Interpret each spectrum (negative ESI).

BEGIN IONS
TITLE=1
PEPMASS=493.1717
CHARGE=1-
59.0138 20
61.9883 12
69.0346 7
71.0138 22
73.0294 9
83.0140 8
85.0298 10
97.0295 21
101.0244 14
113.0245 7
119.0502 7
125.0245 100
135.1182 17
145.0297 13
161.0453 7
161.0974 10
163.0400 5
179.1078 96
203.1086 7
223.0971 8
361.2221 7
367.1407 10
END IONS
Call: Ion formula C24H29O11-; adduct and structure open. Collision energy 27.5.
Annotated peaks: 59.0138 = C2H3O2-; 69.0346 = C4H5O-; 71.0138 = C3H3O2-; 73.0294 = C3H5O2-; 83.0140 = C4H3O2-; 85.0298 = C4H5O2-; 97.0295 = C5H5O2-; 101.0244 = C4H5O3-; 113.0245 = C5H5O3-; 119.0502 = C8H7O-; 125.0245 = C6H5O3-; 135.1182 = C10H15-; 145.0297 = C9H5O2-; 161.0453 = C6H9O5-; 161.0974 = C11H13O-; 163.0400 = C9H7O3-; 179.1078 = C11H15O2-; 203.1086 = C13H15O2-; 223.0971 = C12H15O4-; 367.1407 = C18H23O8-

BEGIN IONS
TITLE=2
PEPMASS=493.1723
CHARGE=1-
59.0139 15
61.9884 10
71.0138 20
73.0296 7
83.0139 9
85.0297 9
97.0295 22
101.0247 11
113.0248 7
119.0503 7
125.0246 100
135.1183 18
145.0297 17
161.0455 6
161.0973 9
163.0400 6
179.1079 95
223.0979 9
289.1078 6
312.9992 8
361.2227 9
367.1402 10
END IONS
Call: Ion formula C24H29O11-; adduct and structure open. Collision energy 27.5.
Annotated peaks: 59.0139 = C2H3O2-; 71.0138 = C3H3O2-; 73.0296 = C3H5O2-; 83.0139 = C4H3O2-; 85.0297 = C4H5O2-; 97.0295 = C5H5O2-; 101.0247 = C4H5O3-; 113.0248 = C5H5O3-; 119.0503 = C8H7O-; 125.0246 = C6H5O3-; 135.1183 = C10H15-; 145.0297 = C9H5O2-; 161.0455 = C6H9O5-; 161.0973 = C11H13O-; 163.0400 = C9H7O3-; 179.1079 = C11H15O2-; 223.0979 = C12H15O4-; 289.1078 = C16H17O5-; 367.1402 = C18H23O8-

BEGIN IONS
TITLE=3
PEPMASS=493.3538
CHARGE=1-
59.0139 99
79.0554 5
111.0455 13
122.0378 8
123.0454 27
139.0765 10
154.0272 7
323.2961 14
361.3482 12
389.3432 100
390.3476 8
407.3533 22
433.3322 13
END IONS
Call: Ion formula C29H49O6-; adduct and structure open. Collision energy 27.5.
Annotated peaks: 59.0139 = C2H3O2-; 79.0554 = C6H7-; 111.0455 = C6H7O2-; 123.0454 = C7H7O2-; 139.0765 = C8H11O2-; 323.2961 = C21H39O2-; 361.3482 = C25H45O-; 389.3432 = C26H45O2-; 407.3533 = C26H47O3- (loss of C3H2O3); 433.3322 = C27H45O4- (loss of C2H4O2)

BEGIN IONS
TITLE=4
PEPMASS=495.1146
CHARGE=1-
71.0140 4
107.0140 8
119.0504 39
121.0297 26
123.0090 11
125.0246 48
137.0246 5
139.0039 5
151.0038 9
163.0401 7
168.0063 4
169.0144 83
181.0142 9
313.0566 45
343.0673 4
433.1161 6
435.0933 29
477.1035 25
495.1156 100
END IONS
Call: Ion formula C22H23O13-; adduct and structure open. Class: Organooxygen compounds. Collision energy 27.5.
Annotated peaks: 71.0140 = C3H3O2-; 119.0504 = C8H7O-; 121.0297 = C7H5O2-; 125.0246 = C6H5O3-; 137.0246 = C7H5O3-; 163.0401 = C9H7O3-; 169.0144 = C7H5O5-; 181.0142 = C8H5O5-; 313.0566 = C13H13O9-; 343.0673 = C14H15O10-; 433.1161 = C21H21O10- (loss of CH2O3); 435.0933 = C20H19O11- (loss of C2H4O2); 477.1035 = C22H21O12- (loss of H2O); 495.1156 = precursor

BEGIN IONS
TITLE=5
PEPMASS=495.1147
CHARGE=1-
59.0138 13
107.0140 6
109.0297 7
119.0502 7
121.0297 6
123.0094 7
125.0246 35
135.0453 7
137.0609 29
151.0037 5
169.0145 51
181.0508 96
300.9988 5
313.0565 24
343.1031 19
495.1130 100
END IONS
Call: Ion formula C22H23O13-; adduct and structure open. Collision energy 27.5.
Annotated peaks: 59.0138 = C2H3O2-; 109.0297 = C6H5O2-; 119.0502 = C8H7O-; 121.0297 = C7H5O2-; 125.0246 = C6H5O3-; 135.0453 = C8H7O2-; 137.0609 = C8H9O2-; 169.0145 = C7H5O5-; 181.0508 = C9H9O4-; 313.0565 = C13H13O9-; 343.1031 = C15H19O9-; 495.1130 = precursor

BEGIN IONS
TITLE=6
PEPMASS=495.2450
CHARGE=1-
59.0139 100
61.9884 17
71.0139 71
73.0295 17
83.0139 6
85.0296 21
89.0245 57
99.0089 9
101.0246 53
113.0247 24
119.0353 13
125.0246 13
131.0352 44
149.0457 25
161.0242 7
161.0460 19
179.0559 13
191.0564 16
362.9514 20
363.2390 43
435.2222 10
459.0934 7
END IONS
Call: Ion formula C22H39O12-; adduct and structure open. Collision energy 27.5.
Annotated peaks: 59.0139 = C2H3O2-; 71.0139 = C3H3O2-; 73.0295 = C3H5O2-; 83.0139 = C4H3O2-; 85.0296 = C4H5O2-; 89.0245 = C3H5O3-; 99.0089 = C4H3O3-; 101.0246 = C4H5O3-; 113.0247 = C5H5O3-; 119.0353 = C4H7O4-; 125.0246 = C6H5O3-; 131.0352 = C5H7O4-; 149.0457 = C5H9O5-; 161.0242 = C9H5O3-; 161.0460 = C6H9O5-; 179.0559 = C6H11O6-; 191.0564 = C7H11O6-; 363.2390 = C18H35O7-

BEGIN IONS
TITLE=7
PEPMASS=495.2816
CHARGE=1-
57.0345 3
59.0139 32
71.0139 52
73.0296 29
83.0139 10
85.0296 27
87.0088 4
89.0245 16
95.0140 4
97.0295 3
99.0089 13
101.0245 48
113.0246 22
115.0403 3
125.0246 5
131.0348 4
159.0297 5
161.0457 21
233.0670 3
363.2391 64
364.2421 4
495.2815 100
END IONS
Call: Ion formula C23H43O11-; adduct and structure open. Class: Fatty Acyls. Collision energy 27.5.
Annotated peaks: 57.0345 = C3H5O-; 59.0139 = C2H3O2-; 71.0139 = C3H3O2-; 73.0296 = C3H5O2-; 83.0139 = C4H3O2-; 85.0296 = C4H5O2-; 87.0088 = C3H3O3-; 89.0245 = C3H5O3-; 95.0140 = C5H3O2-; 97.0295 = C5H5O2-; 99.0089 = C4H3O3-; 101.0245 = C4H5O3-; 113.0246 = C5H5O3-; 115.0403 = C5H7O3-; 125.0246 = C6H5O3-; 131.0348 = C5H7O4-; 159.0297 = C6H7O5-; 161.0457 = C6H9O5-; 233.0670 = C9H13O7-; 363.2391 = C18H35O7-; 495.2815 = precursor

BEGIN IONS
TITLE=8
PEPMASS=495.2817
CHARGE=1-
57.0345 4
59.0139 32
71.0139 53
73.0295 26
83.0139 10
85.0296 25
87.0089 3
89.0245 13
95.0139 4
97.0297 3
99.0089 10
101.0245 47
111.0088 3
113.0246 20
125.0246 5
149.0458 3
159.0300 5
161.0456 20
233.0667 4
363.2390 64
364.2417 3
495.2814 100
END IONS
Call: Ion formula C23H43O11-; adduct and structure open. Class: Fatty Acyls. Collision energy 27.5.
Annotated peaks: 57.0345 = C3H5O-; 59.0139 = C2H3O2-; 71.0139 = C3H3O2-; 73.0295 = C3H5O2-; 83.0139 = C4H3O2-; 85.0296 = C4H5O2-; 87.0089 = C3H3O3-; 89.0245 = C3H5O3-; 95.0139 = C5H3O2-; 97.0297 = C5H5O2-; 99.0089 = C4H3O3-; 101.0245 = C4H5O3-; 111.0088 = C5H3O3-; 113.0246 = C5H5O3-; 125.0246 = C6H5O3-; 149.0458 = C5H9O5-; 159.0300 = C6H7O5-; 161.0456 = C6H9O5-; 233.0667 = C9H13O7-; 363.2390 = C18H35O7-; 495.2814 = precursor

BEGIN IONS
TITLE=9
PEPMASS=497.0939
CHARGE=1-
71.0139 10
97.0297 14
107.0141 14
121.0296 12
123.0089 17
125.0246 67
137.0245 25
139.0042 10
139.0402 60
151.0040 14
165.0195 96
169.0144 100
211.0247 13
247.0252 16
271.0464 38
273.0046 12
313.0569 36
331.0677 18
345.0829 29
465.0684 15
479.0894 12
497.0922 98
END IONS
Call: Ion C21H21O14-, likely [M-H]- of C21H22O14; structure open. Collision energy 27.5.
Annotated peaks: 71.0139 = C3H3O2-; 97.0297 = C5H5O2-; 121.0296 = C7H5O2-; 125.0246 = C6H5O3-; 137.0245 = C7H5O3-; 139.0402 = C7H7O3-; 165.0195 = C8H5O4-; 169.0144 = C7H5O5-; 211.0247 = C9H7O6-; 247.0252 = C12H7O6-; 271.0464 = C11H11O8-; 313.0569 = C13H13O9-; 331.0677 = C13H15O10-; 345.0829 = C14H17O10-; 465.0684 = C20H17O13- (loss of CH4O); 497.0922 = precursor

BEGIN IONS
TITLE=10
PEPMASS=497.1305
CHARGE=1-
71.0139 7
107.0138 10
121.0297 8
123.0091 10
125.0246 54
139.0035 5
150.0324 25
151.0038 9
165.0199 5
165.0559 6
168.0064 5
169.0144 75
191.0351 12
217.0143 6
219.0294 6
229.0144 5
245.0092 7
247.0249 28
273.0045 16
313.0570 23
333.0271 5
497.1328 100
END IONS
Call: Ion C22H25O13-, likely [M-H]- of C22H26O13; structure open. Collision energy 27.5.
Possible structures for C22H26O13 [M-H]- (probability): CC1=CC(O)C2(O)C=COC(OC3OC(COC(=O)c4cc(O)c(O)c(O)c4)C(O)C(O)C3O)C12: 15%; COc1cc(C(O)COC2OC(COC(=O)c3cc(O)c(O)c(O)c3)C(O)C(O)C2O)ccc1O (in silico): 9%; COc1cc(C(O)CO)ccc1OC1OC(COC(=O)c2cc(O)c(O)c(O)c2)C(O)C(O)C1O (in silico): 4%; COc1cc(OC2OC(COC(=O)c3cc(O)c(O)c(O)c3)C(O)C(O)C2O)cc(OC)c1OC: 4%; none of these: 68%
Annotated peaks: 71.0139 = C3H3O2-; 121.0297 = C7H5O2-; 125.0246 = C6H5O3-; 150.0324 = C8H6O3-•; 165.0199 = C8H5O4-; 165.0559 = C9H9O3-; 169.0144 = C7H5O5-; 191.0351 = C10H7O4-; 219.0294 = C11H7O5-; 247.0249 = C12H7O6-; 313.0570 = C13H13O9-; 497.1328 = precursor

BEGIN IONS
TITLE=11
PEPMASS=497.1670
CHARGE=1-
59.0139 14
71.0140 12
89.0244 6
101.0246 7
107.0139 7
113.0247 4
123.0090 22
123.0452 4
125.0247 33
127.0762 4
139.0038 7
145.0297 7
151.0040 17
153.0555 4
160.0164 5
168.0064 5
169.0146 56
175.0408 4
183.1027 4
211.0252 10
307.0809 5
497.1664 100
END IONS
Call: Ion C23H29O12-, likely [M-H]- of C23H30O12; structure open. Collision energy 27.5.
Annotated peaks: 59.0139 = C2H3O2-; 71.0140 = C3H3O2-; 89.0244 = C3H5O3-; 101.0246 = C4H5O3-; 113.0247 = C5H5O3-; 123.0452 = C7H7O2-; 125.0247 = C6H5O3-; 127.0762 = C7H11O2-; 145.0297 = C9H5O2-; 153.0555 = C8H9O3-; 169.0146 = C7H5O5-; 175.0408 = C10H7O3-; 183.1027 = C10H15O3-; 211.0252 = C9H7O6-; 497.1664 = precursor

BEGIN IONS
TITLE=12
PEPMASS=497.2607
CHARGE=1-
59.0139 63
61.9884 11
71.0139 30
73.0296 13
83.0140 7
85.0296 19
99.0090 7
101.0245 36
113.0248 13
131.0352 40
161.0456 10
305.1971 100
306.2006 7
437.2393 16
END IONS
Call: Ion formula C22H41O12-; adduct and structure open. Collision energy 27.5.
Annotated peaks: 59.0139 = C2H3O2-; 71.0139 = C3H3O2-; 73.0296 = C3H5O2-; 83.0140 = C4H3O2-; 85.0296 = C4H5O2-; 99.0090 = C4H3O3-; 101.0245 = C4H5O3-; 113.0248 = C5H5O3-; 131.0352 = C5H7O4-; 161.0456 = C6H9O5-; 305.1971 = C15H29O6-; 437.2393 = C20H37O10- (loss of C2H4O2)

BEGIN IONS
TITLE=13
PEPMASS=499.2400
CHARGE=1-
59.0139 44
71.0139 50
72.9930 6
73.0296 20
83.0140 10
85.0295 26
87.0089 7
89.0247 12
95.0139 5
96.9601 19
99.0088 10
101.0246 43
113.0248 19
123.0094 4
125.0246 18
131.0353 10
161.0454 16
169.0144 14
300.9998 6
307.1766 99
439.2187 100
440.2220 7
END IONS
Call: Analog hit: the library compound | CC(C)CCC(O)CCOC1OC(CO)C(O)C(O)C1OC1OC(CO)C(O)C(O)C1O | [M-H]- | delta +30.0106 | +CH2O. That gives C21H40O13 ([M-H]-). The formula is firmer than the structure. Collision energy 27.5.
Annotated peaks: 59.0139 = C2H3O2-; 71.0139 = C3H3O2-; 73.0296 = C3H5O2-; 83.0140 = C4H3O2-; 85.0295 = C4H5O2-; 89.0247 = C3H5O3-; 95.0139 = C5H3O2-; 99.0088 = C4H3O3-; 101.0246 = C4H5O3-; 113.0248 = C5H5O3-; 125.0246 = C6H5O3-; 131.0353 = C5H7O4-; 161.0454 = C6H9O5-; 307.1766 = C14H27O7-

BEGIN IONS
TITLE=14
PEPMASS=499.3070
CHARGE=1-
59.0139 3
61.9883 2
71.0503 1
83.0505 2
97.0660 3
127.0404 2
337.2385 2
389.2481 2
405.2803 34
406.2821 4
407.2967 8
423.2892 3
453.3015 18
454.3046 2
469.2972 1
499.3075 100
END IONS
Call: Ion formula C30H43O6-; adduct and structure open. Collision energy 27.5.
Annotated peaks: 59.0139 = C2H3O2-; 71.0503 = C4H7O-; 83.0505 = C5H7O-; 97.0660 = C6H9O-; 127.0404 = C6H7O3-; 337.2385 = C20H33O4-; 389.2481 = C27H33O2-; 405.2803 = C28H37O2- (loss of C2H6O4); 407.2967 = C28H39O2- (loss of C2H4O4); 453.3015 = C29H41O4- (loss of CH2O2); 469.2972 = C29H41O5- (loss of CH2O); 499.3075 = precursor

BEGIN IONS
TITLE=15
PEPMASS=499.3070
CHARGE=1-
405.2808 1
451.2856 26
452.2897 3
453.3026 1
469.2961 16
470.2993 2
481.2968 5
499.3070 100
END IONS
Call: Ion formula C30H43O6-; adduct and structure open. Collision energy 27.5.
Annotated peaks: 405.2808 = C28H37O2- (loss of C2H6O4); 451.2856 = C29H39O4- (loss of CH4O2); 453.3026 = C29H41O4- (loss of CH2O2); 469.2961 = C29H41O5- (loss of CH2O); 481.2968 = C30H41O5- (loss of H2O); 499.3070 = precursor

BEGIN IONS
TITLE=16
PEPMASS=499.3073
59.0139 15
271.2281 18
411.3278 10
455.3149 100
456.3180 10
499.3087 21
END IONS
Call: No annotation. Collision energy 27.5.

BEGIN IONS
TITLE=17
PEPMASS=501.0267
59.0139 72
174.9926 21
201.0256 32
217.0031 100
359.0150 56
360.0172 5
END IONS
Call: Not annotated. Collision energy 27.5.

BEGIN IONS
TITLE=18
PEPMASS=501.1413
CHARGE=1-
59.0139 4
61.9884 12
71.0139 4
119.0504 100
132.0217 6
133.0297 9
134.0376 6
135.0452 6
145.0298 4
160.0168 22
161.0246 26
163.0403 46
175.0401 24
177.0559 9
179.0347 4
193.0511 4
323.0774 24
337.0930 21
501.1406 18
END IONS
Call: Ion formula C25H25O11-; adduct and structure open. Collision energy 27.5.
Annotated peaks: 59.0139 = C2H3O2-; 71.0139 = C3H3O2-; 119.0504 = C8H7O-; 133.0297 = C8H5O2-; 135.0452 = C8H7O2-; 145.0298 = C9H5O2-; 161.0246 = C9H5O3-; 163.0403 = C9H7O3-; 175.0401 = C10H7O3-; 177.0559 = C10H9O3-; 179.0347 = C9H7O4-; 193.0511 = C10H9O4-; 323.0774 = C15H15O8-; 337.0930 = C16H17O8-; 501.1406 = precursor

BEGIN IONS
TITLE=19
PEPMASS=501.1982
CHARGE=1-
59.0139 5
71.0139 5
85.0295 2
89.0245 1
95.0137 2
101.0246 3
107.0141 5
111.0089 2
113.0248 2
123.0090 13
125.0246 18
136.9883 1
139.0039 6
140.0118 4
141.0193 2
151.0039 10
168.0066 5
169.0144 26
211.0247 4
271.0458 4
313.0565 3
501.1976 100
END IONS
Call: Ion formula C23H33O12-; adduct and structure open. Collision energy 27.5.
Annotated peaks: 59.0139 = C2H3O2-; 71.0139 = C3H3O2-; 85.0295 = C4H5O2-; 89.0245 = C3H5O3-; 95.0137 = C5H3O2-; 101.0246 = C4H5O3-; 111.0089 = C5H3O3-; 113.0248 = C5H5O3-; 125.0246 = C6H5O3-; 140.0118 = C6H4O4-•; 141.0193 = C6H5O4-; 168.0066 = C7H4O5-•; 169.0144 = C7H5O5-; 211.0247 = C9H7O6-; 271.0458 = C11H11O8-; 313.0565 = C13H13O9-; 501.1976 = precursor

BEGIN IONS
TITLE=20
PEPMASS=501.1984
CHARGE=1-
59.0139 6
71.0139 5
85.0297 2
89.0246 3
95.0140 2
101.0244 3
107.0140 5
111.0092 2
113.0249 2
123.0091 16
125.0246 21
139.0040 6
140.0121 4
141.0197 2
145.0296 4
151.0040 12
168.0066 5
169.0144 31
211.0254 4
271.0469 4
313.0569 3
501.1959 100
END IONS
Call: Ion formula C23H33O12-; adduct and structure open. Collision energy 27.5.
Annotated peaks: 59.0139 = C2H3O2-; 71.0139 = C3H3O2-; 85.0297 = C4H5O2-; 89.0246 = C3H5O3-; 95.0140 = C5H3O2-; 101.0244 = C4H5O3-; 111.0092 = C5H3O3-; 113.0249 = C5H5O3-; 125.0246 = C6H5O3-; 140.0121 = C6H4O4-•; 141.0197 = C6H5O4-; 145.0296 = C9H5O2-; 168.0066 = C7H4O5-•; 169.0144 = C7H5O5-; 211.0254 = C9H7O6-; 271.0469 = C11H11O8-; 313.0569 = C13H13O9-; 501.1959 = precursor

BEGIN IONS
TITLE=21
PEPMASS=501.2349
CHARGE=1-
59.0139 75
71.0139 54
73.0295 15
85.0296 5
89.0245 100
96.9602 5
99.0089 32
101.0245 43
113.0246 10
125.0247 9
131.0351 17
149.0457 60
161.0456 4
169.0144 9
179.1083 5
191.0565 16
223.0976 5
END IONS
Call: Ion C24H37O11-, likely [M-H]- of C24H38O11; structure open. Collision energy 27.5.
Possible structures for C24H38O11 [M-H]- (probability): 3-Oxo-alpha-ionol 9-[apiosyl-(1->6)-glucoside], CC1=CC(=O)CC(C)(C)C1C=CC(C)OC1OC(COC2OCC(O)(CO)C2O)C(O)C(O)C1O: 9%; CC(=O)C=CC1=C(C)CC(OC2OC(COC3OCC(O)(CO)C3O)C(O)C(O)C2O)CC1(C)C: 9%; none of these: 82%
Annotated peaks: 59.0139 = C2H3O2-; 71.0139 = C3H3O2-; 73.0295 = C3H5O2-; 85.0296 = C4H5O2-; 89.0245 = C3H5O3-; 99.0089 = C4H3O3-; 101.0245 = C4H5O3-; 113.0246 = C5H5O3-; 125.0247 = C6H5O3-; 131.0351 = C5H7O4-; 149.0457 = C5H9O5-; 161.0456 = C6H9O5-; 169.0144 = C7H5O5-; 179.1083 = C11H15O2-; 191.0565 = C7H11O6-; 223.0976 = C12H15O4-

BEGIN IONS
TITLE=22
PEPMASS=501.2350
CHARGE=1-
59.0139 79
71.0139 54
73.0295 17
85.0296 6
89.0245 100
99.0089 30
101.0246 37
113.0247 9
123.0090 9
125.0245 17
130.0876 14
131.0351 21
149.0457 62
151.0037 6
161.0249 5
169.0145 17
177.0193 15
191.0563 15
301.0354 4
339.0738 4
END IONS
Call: Ion C24H37O11-, likely [M-H]- of C24H38O11; structure open. Collision energy 27.5.
Possible structures for C24H38O11 [M-H]- (probability): 3-Oxo-alpha-ionol 9-[apiosyl-(1->6)-glucoside], CC1=CC(=O)CC(C)(C)C1C=CC(C)OC1OC(COC2OCC(O)(CO)C2O)C(O)C(O)C1O: 9%; CC(=O)C=CC1=C(C)CC(OC2OC(COC3OCC(O)(CO)C3O)C(O)C(O)C2O)CC1(C)C: 9%; none of these: 82%
Annotated peaks: 59.0139 = C2H3O2-; 71.0139 = C3H3O2-; 73.0295 = C3H5O2-; 85.0296 = C4H5O2-; 89.0245 = C3H5O3-; 99.0089 = C4H3O3-; 101.0246 = C4H5O3-; 113.0247 = C5H5O3-; 125.0245 = C6H5O3-; 131.0351 = C5H7O4-; 149.0457 = C5H9O5-; 161.0249 = C9H5O3-; 169.0145 = C7H5O5-; 177.0193 = C9H5O4-; 191.0563 = C7H11O6-

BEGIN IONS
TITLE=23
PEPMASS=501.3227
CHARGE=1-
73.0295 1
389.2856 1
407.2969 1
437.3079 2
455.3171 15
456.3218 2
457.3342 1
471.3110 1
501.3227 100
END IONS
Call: Ion formula C30H45O6-; adduct and structure open. Collision energy 27.5.
Annotated peaks: 73.0295 = C3H5O2-; 389.2856 = C28H37O-; 407.2969 = C28H39O2- (loss of C2H6O4); 437.3079 = C29H41O3- (loss of CH2O2 + H2O); 455.3171 = C29H43O4- (loss of CH2O2); 457.3342 = C29H45O4- (loss of CO2); 471.3110 = C29H43O5- (loss of CH2O); 501.3227 = precursor

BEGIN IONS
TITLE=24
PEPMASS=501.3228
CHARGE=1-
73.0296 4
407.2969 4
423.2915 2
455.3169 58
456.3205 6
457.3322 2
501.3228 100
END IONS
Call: Ion formula C30H45O6-; adduct and structure open. Collision energy 27.5.
Annotated peaks: 73.0296 = C3H5O2-; 407.2969 = C28H39O2- (loss of C2H6O4); 423.2915 = C28H39O3- (loss of C2H6O3); 455.3169 = C29H43O4- (loss of CH2O2); 457.3322 = C29H45O4- (loss of CO2); 501.3228 = precursor

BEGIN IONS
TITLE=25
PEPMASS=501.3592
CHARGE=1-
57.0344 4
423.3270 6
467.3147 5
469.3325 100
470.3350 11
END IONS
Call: Ion C31H49O5-, likely [M-H]- of C31H50O5; structure open. Class: Prenol lipids. Collision energy 27.5.
Annotated peaks: 57.0344 = C3H5O-; 423.3270 = C29H43O2- (loss of C2H6O3); 469.3325 = C30H45O4- (loss of CH4O)

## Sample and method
Organism listed for the study: Punica granatum
Instrument: Q Exactive
Dataset: Reference metabolome of Punica granatum, several tissues, redundant spectra removed
